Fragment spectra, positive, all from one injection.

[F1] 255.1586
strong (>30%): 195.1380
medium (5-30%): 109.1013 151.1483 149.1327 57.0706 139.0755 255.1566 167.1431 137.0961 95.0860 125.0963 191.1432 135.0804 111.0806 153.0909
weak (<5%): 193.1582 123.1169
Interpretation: Ion C14H23O4+, likely [M+H]+ of C14H22O4; structure open. Retention time: 9.4 min.
Peak formulas, by exact mass: 57.0706 C4H9+ | 95.0860 C7H11+ | 109.1013 C8H13+ | 111.0806 C7H11O+ | 123.1169 C9H15+ | 125.0963 C8H13O+ | 135.0804 C9H11O+ | 137.0961 C9H13O+ | 139.0755 C8H11O2+ | 149.1327 C11H17+ | 151.1483 C11H19+ | 153.0909 C9H13O2+ | 167.1431 C11H19O+ | 191.1432 C13H19O+ | 193.1582 C13H21O+ | 195.1380 C12H19O2+ | 255.1566 C14H23O4+ (precursor)

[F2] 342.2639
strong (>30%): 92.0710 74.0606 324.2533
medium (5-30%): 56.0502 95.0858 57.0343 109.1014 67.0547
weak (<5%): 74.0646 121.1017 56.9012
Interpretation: The ion is C19H36NO4+. Retention time: 9.3 min.
Peak formulas, by exact mass: 56.0502 C3H6N+ | 57.0343 C3H5O+ | 67.0547 C5H7+ | 74.0606 C3H8NO+ | 92.0710 C3H10NO2+ | 95.0858 C7H11+ | 109.1014 C8H13+ | 121.1017 C9H13+ | 324.2533 C19H34NO3+

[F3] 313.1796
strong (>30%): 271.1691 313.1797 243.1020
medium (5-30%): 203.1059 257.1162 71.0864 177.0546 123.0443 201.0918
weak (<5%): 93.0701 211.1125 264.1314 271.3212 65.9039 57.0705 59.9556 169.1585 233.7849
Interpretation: The ion is C20H25O3+. Retention time: 8.0 min.
Peak formulas, by exact mass: 57.0705 C4H9+ | 71.0864 C5H11+ | 93.0701 C7H9+ | 123.0443 C7H7O2+ | 177.0546 C10H9O3+ | 201.0918 C13H13O2+ | 211.1125 C15H15O+ | 243.1020 C15H15O3+ | 271.1691 C18H23O2+ | 313.1797 C20H25O3+ (precursor)

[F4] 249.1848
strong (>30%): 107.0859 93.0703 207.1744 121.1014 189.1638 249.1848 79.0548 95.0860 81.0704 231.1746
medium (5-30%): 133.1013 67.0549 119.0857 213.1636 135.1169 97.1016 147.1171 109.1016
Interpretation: The ion is C16H25O2+. Retention time: 8.8 min.
Peak formulas, by exact mass: 67.0549 C5H7+ | 79.0548 C6H7+ | 81.0704 C6H9+ | 93.0703 C7H9+ | 95.0860 C7H11+ | 97.1016 C7H13+ | 107.0859 C8H11+ | 109.1016 C8H13+ | 119.0857 C9H11+ | 121.1014 C9H13+ | 133.1013 C10H13+ | 135.1169 C10H15+ | 147.1171 C11H15+ | 189.1638 C14H21+ | 207.1744 C14H23O+ | 213.1636 C16H21+ | 231.1746 C16H23O+ | 249.1848 C16H25O2+ (precursor)

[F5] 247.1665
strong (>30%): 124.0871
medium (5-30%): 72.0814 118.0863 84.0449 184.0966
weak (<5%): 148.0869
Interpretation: The ion is C12H19N6+. Retention time: 8.2 min.
Peak formulas, by exact mass: 72.0814 C4H10N+ | 124.0871 C6H10N3+ | 148.0869 C8H10N3+

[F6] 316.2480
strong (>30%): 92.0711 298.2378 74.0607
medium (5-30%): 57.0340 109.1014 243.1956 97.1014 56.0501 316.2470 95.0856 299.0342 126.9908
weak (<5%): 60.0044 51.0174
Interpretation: The ion is C17H34NO4+. Retention time: 8.6 min.
Peak formulas, by exact mass: 56.0501 C3H6N+ | 57.0340 C3H5O+ | 74.0607 C3H8NO+ | 92.0711 C3H10NO2+ | 95.0856 C7H11+ | 97.1014 C7H13+ | 109.1014 C8H13+ | 243.1956 C14H27O3+ | 298.2378 C17H32NO3+ | 316.2470 C17H34NO4+ (precursor)

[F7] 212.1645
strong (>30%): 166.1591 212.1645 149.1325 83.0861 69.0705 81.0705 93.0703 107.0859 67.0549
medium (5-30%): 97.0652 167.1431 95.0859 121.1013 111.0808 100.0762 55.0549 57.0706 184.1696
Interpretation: Level 3: related to the [M+H-H2O]+ ion of Dodecanedioic acid, O=C(O)CCCCCCCCCCC(=O)O, with +HN -O (-0.9840 Da). 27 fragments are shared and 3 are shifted. That gives C12H22NO2+. Probably O replaced by NH (such as acid to amide); the site is not known. The link is tentative. Retention time: 7.4 min.
Peak formulas, by exact mass: 55.0549 C4H7+ | 57.0706 C4H9+ | 67.0549 C5H7+ | 69.0705 C5H9+ | 81.0705 C6H9+ | 83.0861 C6H11+ | 93.0703 C7H9+ | 95.0859 C7H11+ | 97.0652 C6H9O+ | 107.0859 C8H11+ | 111.0808 C7H11O+ | 121.1013 C9H13+ | 149.1325 C11H17+ | 166.1591 C11H20N+ | 167.1431 C11H19O+ | 212.1645 C12H22NO2+ (precursor)

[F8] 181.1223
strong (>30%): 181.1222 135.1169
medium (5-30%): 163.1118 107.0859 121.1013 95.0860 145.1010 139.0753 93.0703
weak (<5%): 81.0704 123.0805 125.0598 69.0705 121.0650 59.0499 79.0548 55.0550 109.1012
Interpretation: Neutral formula C11H16O2 ([M+H]+); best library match Dihydroactinidiolide, SMILES C1(C)(C)CCCC2(C)OC(=O)C=C12. Retention time: 8.8 min.
Peak formulas, by exact mass: 55.0550 C4H7+ | 59.0499 C3H7O+ | 69.0705 C5H9+ | 79.0548 C6H7+ | 81.0704 C6H9+ | 93.0703 C7H9+ | 95.0860 C7H11+ | 107.0859 C8H11+ | 109.1012 C8H13+ | 121.0650 C8H9O+ | 121.1013 C9H13+ | 123.0805 C8H11O+ | 125.0598 C7H9O2+ | 135.1169 C10H15+ | 139.0753 C8H11O2+ | 145.1010 C11H13+ | 163.1118 C11H15O+ | 181.1222 C11H17O2+ (precursor)

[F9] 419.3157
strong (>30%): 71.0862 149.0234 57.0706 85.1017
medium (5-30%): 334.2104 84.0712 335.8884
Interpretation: Unknown. Retention time: 8.2 min.

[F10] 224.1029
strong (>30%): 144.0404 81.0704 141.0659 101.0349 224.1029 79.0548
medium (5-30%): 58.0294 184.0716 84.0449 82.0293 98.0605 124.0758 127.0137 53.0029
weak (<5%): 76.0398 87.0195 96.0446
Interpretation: Ion C10H14N3O3+, likely [M+H]+ of C10H13N3O3; structure open. Retention time: 9.4 min.
Peak formulas, by exact mass: 53.0029 C3HO+ | 58.0294 C2H4NO+ | 76.0398 C2H6NO2+ | 79.0548 C6H7+ | 81.0704 C6H9+ | 82.0293 C4H4NO+ | 84.0449 C4H6NO+ | 87.0195 C2H3N2O2+ | 96.0446 C5H6NO+ | 98.0605 C5H8NO+ | 101.0349 C3H5N2O2+ | 124.0758 C7H10NO+ | 127.0137 C4H3N2O3+ | 141.0659 C6H9N2O2+ | 144.0404 C4H6N3O3+ | 184.0716 C7H10N3O3+ | 224.1029 C10H14N3O3+ (precursor)

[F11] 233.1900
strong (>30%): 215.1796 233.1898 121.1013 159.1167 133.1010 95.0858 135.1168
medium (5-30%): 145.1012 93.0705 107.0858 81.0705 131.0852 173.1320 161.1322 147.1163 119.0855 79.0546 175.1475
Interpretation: The ion is C16H25O+. Retention time: 8.0 min.
Peak formulas, by exact mass: 79.0546 C6H7+ | 81.0705 C6H9+ | 93.0705 C7H9+ | 95.0858 C7H11+ | 107.0858 C8H11+ | 119.0855 C9H11+ | 121.1013 C9H13+ | 131.0852 C10H11+ | 133.1010 C10H13+ | 135.1168 C10H15+ | 145.1012 C11H13+ | 147.1163 C11H15+ | 159.1167 C12H15+ | 161.1322 C12H17+ | 173.1320 C13H17+ | 175.1475 C13H19+ | 215.1796 C16H23+ | 233.1898 C16H25O+ (precursor)

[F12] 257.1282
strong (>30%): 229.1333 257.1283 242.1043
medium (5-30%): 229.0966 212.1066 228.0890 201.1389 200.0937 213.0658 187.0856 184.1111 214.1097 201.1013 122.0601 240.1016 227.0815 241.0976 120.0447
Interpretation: The ion is C15H17N2O2+. Retention time: 8.1 min.
Peak formulas, by exact mass: 120.0447 C7H6NO+ | 122.0601 C7H8NO+ | 201.1389 C13H17N2+ | 212.1066 C14H14NO+ | 213.0658 C12H9N2O2+ | 214.1097 C13H14N2O+• | 227.0815 C13H11N2O2+ | 228.0890 C13H12N2O2+• | 229.0966 C13H13N2O2+ | 229.1333 C14H17N2O+ | 240.1016 C15H14NO2+ | 241.0976 C14H13N2O2+ | 242.1043 C14H14N2O2+• | 257.1283 C15H17N2O2+ (precursor)

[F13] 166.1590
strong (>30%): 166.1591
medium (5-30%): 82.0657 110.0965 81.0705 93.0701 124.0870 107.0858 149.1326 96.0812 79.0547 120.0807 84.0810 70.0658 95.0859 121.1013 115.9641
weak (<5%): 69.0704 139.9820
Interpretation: The ion is C11H20N+. Possibly formed in the source. May be an in-source fragment of F7. Retention time: 7.5 min.
Peak formulas, by exact mass: 69.0704 C5H9+ | 70.0658 C4H8N+ | 79.0547 C6H7+ | 81.0705 C6H9+ | 82.0657 C5H8N+ | 84.0810 C5H10N+ | 93.0701 C7H9+ | 95.0859 C7H11+ | 96.0812 C6H10N+ | 107.0858 C8H11+ | 110.0965 C7H12N+ | 121.1013 C9H13+ | 149.1326 C11H17+ | 166.1591 C11H20N+ (precursor)

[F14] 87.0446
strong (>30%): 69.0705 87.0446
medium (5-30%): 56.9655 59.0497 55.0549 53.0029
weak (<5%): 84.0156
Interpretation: No confident match or formula. Retention time: 8.2 min.

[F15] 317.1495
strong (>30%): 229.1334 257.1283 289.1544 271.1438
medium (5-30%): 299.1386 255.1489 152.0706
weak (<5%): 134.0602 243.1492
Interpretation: Ion C17H21N2O4+, likely [M+H]+ of C17H20N2O4; structure open. Likely class: Tetrapyrroles and derivatives. Retention time: 8.2 min.
Peak formulas, by exact mass: 134.0602 C8H8NO+ | 152.0706 C8H10NO2+ | 229.1334 C14H17N2O+ | 243.1492 C15H19N2O+ | 255.1489 C16H19N2O+ | 257.1283 C15H17N2O2+ | 271.1438 C16H19N2O2+ | 289.1544 C16H21N2O3+ | 299.1386 C17H19N2O3+
Ranked candidates for C17H20N2O4 [M+H]+: CCC1=C(C)C(=O)NC1=Cc1[nH]c(C=O)c(CCC(=O)O)c1C (in silico): 11% | CCC1=C(C)C(=Cc2[nH]c(C=O)c(CCC(=O)O)c2C)NC1=O (in silico): 5% | other: 84%

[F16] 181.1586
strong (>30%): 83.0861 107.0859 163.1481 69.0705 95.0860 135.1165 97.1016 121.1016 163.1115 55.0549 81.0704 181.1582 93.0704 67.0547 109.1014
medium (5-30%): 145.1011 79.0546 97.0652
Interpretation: The ion is C12H21O+. Retention time: 8.9 min.
Peak formulas, by exact mass: 55.0549 C4H7+ | 67.0547 C5H7+ | 69.0705 C5H9+ | 79.0546 C6H7+ | 81.0704 C6H9+ | 83.0861 C6H11+ | 93.0704 C7H9+ | 95.0860 C7H11+ | 97.0652 C6H9O+ | 97.1016 C7H13+ | 107.0859 C8H11+ | 109.1014 C8H13+ | 121.1016 C9H13+ | 135.1165 C10H15+ | 163.1481 C12H19+ | 181.1582 C12H21O+ (precursor)

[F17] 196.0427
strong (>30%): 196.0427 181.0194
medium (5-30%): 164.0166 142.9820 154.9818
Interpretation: Ion C9H10NO2S+, likely [M+H]+ of C9H9NO2S; structure open. Retention time: 7.4 min.
Peak formulas, by exact mass: 164.0166 C8H6NOS+ | 181.0194 C8H7NO2S+• | 196.0427 C9H10NO2S+ (precursor)

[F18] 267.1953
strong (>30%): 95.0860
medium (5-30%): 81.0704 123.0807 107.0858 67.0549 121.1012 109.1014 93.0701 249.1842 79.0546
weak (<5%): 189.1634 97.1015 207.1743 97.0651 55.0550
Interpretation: The ion is C16H27O3+. Retention time: 9.3 min.
Peak formulas, by exact mass: 55.0550 C4H7+ | 67.0549 C5H7+ | 79.0546 C6H7+ | 81.0704 C6H9+ | 93.0701 C7H9+ | 95.0860 C7H11+ | 97.0651 C6H9O+ | 97.1015 C7H13+ | 107.0858 C8H11+ | 109.1014 C8H13+ | 121.1012 C9H13+ | 123.0807 C8H11O+ | 189.1634 C14H21+ | 207.1743 C14H23O+

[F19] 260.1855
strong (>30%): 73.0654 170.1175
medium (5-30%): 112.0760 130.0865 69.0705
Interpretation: The ion is C13H26NO4+. Retention time: 9.2 min.
Peak formulas, by exact mass: 69.0705 C5H9+ | 73.0654 C4H9O+ | 112.0760 C6H10NO+ | 130.0865 C6H12NO2+ | 170.1175 C9H16NO2+

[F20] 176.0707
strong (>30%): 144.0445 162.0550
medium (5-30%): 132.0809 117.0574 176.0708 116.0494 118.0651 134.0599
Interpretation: Ion C10H10NO2+, likely [M+H]+ of C10H9NO2; structure open. Retention time: 8.1 min.
Peak formulas, by exact mass: 116.0494 C8H6N+ | 117.0574 C8H7N+• | 118.0651 C8H8N+ | 132.0809 C9H10N+ | 134.0599 C8H8NO+ | 144.0445 C9H6NO+ | 162.0550 C9H8NO2+ | 176.0708 C10H10NO2+ (precursor)

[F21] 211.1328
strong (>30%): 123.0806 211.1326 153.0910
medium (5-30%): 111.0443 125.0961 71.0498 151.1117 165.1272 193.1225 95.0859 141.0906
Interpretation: The ion is C12H19O3+. Retention time: 7.7 min.
Peak formulas, by exact mass: 71.0498 C4H7O+ | 95.0859 C7H11+ | 111.0443 C6H7O2+ | 123.0806 C8H11O+ | 125.0961 C8H13O+ | 141.0906 C8H13O2+ | 151.1117 C10H15O+ | 153.0910 C9H13O2+ | 165.1272 C11H17O+ | 193.1225 C12H17O2+ | 211.1326 C12H19O3+ (precursor)

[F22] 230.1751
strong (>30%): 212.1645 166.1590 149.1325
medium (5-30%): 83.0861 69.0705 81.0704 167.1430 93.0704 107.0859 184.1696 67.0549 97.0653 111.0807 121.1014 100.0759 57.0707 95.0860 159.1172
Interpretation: Ion C12H24NO3+, likely [M+H]+ of C12H23NO3; structure open. Retention time: 7.5 min.
Peak formulas, by exact mass: 57.0707 C4H9+ | 67.0549 C5H7+ | 69.0705 C5H9+ | 81.0704 C6H9+ | 83.0861 C6H11+ | 93.0704 C7H9+ | 95.0860 C7H11+ | 97.0653 C6H9O+ | 100.0759 C5H10NO+ | 107.0859 C8H11+ | 111.0807 C7H11O+ | 121.1014 C9H13+ | 149.1325 C11H17+ | 159.1172 C12H15+ | 166.1590 C11H20N+ | 167.1430 C11H19O+ | 184.1696 C11H22NO+ | 212.1645 C12H22NO2+
Ranked candidates for C12H23NO3 [M+H]+: 12-amino-12-oxododecanoic acid, NC(=O)CCCCCCCCCCC(=O)O (in silico): 21% | other: 79%

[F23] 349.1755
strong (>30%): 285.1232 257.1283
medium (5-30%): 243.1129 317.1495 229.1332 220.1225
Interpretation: Ion C18H25N2O5+, likely [M+H]+ of C18H24N2O5; structure open. Retention time: 7.8 min.
Peak formulas, by exact mass: 229.1332 C14H17N2O+ | 243.1129 C14H15N2O2+ | 257.1283 C15H17N2O2+ | 285.1232 C16H17N2O3+ | 317.1495 C17H21N2O4+

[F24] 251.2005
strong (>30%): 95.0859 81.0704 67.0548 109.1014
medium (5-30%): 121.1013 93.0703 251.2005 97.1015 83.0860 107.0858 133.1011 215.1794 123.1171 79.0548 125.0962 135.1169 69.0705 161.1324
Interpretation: The ion is C16H27O2+. Retention time: 7.9 min.
Peak formulas, by exact mass: 67.0548 C5H7+ | 69.0705 C5H9+ | 79.0548 C6H7+ | 81.0704 C6H9+ | 83.0860 C6H11+ | 93.0703 C7H9+ | 95.0859 C7H11+ | 97.1015 C7H13+ | 107.0858 C8H11+ | 109.1014 C8H13+ | 121.1013 C9H13+ | 123.1171 C9H15+ | 125.0962 C8H13O+ | 133.1011 C10H13+ | 135.1169 C10H15+ | 161.1324 C12H17+ | 215.1794 C16H23+ | 251.2005 C16H27O2+ (precursor)

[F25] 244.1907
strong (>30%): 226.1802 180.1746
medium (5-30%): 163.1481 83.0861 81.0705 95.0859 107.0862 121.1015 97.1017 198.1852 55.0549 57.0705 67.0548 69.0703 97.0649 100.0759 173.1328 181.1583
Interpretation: Ion C13H26NO3+, likely [M+H]+ of C13H25NO3; structure open. Retention time: 8.3 min.
Peak formulas, by exact mass: 55.0549 C4H7+ | 57.0705 C4H9+ | 67.0548 C5H7+ | 69.0703 C5H9+ | 81.0705 C6H9+ | 83.0861 C6H11+ | 95.0859 C7H11+ | 97.0649 C6H9O+ | 97.1017 C7H13+ | 100.0759 C5H10NO+ | 107.0862 C8H11+ | 121.1015 C9H13+ | 163.1481 C12H19+ | 173.1328 C13H17+ | 180.1746 C12H22N+ | 181.1583 C12H21O+ | 198.1852 C12H24NO+ | 226.1802 C13H24NO2+
Ranked candidates for C13H25NO3 [M+H]+: 13-amino-13-oxotridecanoic acid, NC(=O)CCCCCCCCCCCC(=O)O (in silico): 21% | other: 79%

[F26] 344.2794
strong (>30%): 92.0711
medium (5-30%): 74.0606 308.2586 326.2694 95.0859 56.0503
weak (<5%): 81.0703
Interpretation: The ion is C19H38NO4+. Retention time: 9.0 min.
Peak formulas, by exact mass: 56.0503 C3H6N+ | 74.0606 C3H8NO+ | 81.0703 C6H9+ | 92.0711 C3H10NO2+ | 95.0859 C7H11+ | 308.2586 C19H34NO2+ | 326.2694 C19H36NO3+

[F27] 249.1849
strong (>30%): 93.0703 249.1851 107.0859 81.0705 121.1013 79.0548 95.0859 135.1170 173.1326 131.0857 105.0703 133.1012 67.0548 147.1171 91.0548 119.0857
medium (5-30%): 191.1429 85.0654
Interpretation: The ion is C16H25O2+. Retention time: 8.4 min.
Peak formulas, by exact mass: 67.0548 C5H7+ | 79.0548 C6H7+ | 81.0705 C6H9+ | 85.0654 C5H9O+ | 91.0548 C7H7+ | 93.0703 C7H9+ | 95.0859 C7H11+ | 105.0703 C8H9+ | 107.0859 C8H11+ | 119.0857 C9H11+ | 121.1013 C9H13+ | 131.0857 C10H11+ | 133.1012 C10H13+ | 135.1170 C10H15+ | 147.1171 C11H15+ | 173.1326 C13H17+ | 191.1429 C13H19O+ | 249.1851 C16H25O2+ (precursor)

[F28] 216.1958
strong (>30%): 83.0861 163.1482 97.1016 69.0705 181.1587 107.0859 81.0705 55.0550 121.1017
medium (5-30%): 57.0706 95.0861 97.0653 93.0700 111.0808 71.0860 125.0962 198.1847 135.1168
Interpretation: The ion is C12H26NO2+. Retention time: 7.6 min.
Peak formulas, by exact mass: 55.0550 C4H7+ | 57.0706 C4H9+ | 69.0705 C5H9+ | 71.0860 C5H11+ | 81.0705 C6H9+ | 83.0861 C6H11+ | 93.0700 C7H9+ | 95.0861 C7H11+ | 97.0653 C6H9O+ | 97.1016 C7H13+ | 107.0859 C8H11+ | 111.0808 C7H11O+ | 121.1017 C9H13+ | 135.1168 C10H15+ | 163.1482 C12H19+ | 181.1587 C12H21O+ | 198.1847 C12H24NO+

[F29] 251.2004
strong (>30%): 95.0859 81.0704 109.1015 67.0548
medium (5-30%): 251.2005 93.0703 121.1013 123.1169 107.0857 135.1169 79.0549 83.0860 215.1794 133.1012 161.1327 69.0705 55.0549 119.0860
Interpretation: The ion is C16H27O2+. Retention time: 9.1 min.
Peak formulas, by exact mass: 55.0549 C4H7+ | 67.0548 C5H7+ | 69.0705 C5H9+ | 79.0549 C6H7+ | 81.0704 C6H9+ | 83.0860 C6H11+ | 93.0703 C7H9+ | 95.0859 C7H11+ | 107.0857 C8H11+ | 109.1015 C8H13+ | 119.0860 C9H11+ | 121.1013 C9H13+ | 123.1169 C9H15+ | 133.1012 C10H13+ | 135.1169 C10H15+ | 161.1327 C12H17+ | 215.1794 C16H23+ | 251.2005 C16H27O2+ (precursor)

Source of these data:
Organism: Synechococcus elongatus
Acquired on: Q Exactive HF
Preparation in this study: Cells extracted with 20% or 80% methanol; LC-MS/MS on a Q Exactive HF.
Run details: genotype: wild type; strain: PCC 7942; extract: 20% methanol
Title: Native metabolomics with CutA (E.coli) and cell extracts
